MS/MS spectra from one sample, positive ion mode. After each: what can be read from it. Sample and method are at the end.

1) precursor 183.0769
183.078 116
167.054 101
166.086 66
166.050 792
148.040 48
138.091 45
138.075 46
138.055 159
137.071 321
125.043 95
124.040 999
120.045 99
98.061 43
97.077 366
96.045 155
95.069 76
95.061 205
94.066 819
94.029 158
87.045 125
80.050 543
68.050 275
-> Likely formula C8H10N2O3 ([M+H]+, ion C8H11N2O3+). It comes off at 133 s.
Annotated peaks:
  68.050 C4H6N+
  80.050 C5H6N+
  87.045 C4H7O2+
  94.029 C5H4NO+
  94.066 C6H8N+
  95.061 C5H7N2+
  96.045 C5H6NO+
  97.077 C5H9N2+
  98.061 C5H8NO+
  120.045 C7H6NO+
  124.040 C6H6NO2+
  137.071 C7H9N2O+
  138.055 C7H8NO2+
  148.040 C8H6NO2+
  166.050 C8H8NO3+
  183.078 C8H11N2O3+ precursor

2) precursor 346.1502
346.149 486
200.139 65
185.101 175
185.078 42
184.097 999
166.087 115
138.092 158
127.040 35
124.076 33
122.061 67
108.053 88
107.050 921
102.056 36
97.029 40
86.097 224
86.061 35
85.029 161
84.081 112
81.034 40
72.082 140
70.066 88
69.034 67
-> Ion formula C15H24NO8+; adduct and structure open. It comes off at 134 s.
Annotated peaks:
  69.034 C4H5O+
  70.066 C4H8N+
  72.082 C4H10N+
  81.034 C5H5O+
  84.081 C5H10N+
  85.029 C4H5O2+
  86.097 C5H12N+
  97.029 C5H5O2+
  107.050 C7H7O+
  122.061 C7H8NO+
  138.092 C8H12NO+
  166.087 C9H12NO2+
  184.097 C9H14NO3+
  346.149 C15H24NO8+ precursor

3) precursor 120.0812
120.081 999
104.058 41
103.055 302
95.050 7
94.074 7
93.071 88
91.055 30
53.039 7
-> Ion formula C8H10N+; adduct and structure open. It comes off at 136 s.
Annotated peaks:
  91.055 C7H7+
  93.071 C7H9+
  103.055 C8H7+
  120.081 C8H10N+ precursor

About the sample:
Organism or sample type: Cyrtopodium glutiniferum
Mass spectrometer: Q Exactive Plus
Preparation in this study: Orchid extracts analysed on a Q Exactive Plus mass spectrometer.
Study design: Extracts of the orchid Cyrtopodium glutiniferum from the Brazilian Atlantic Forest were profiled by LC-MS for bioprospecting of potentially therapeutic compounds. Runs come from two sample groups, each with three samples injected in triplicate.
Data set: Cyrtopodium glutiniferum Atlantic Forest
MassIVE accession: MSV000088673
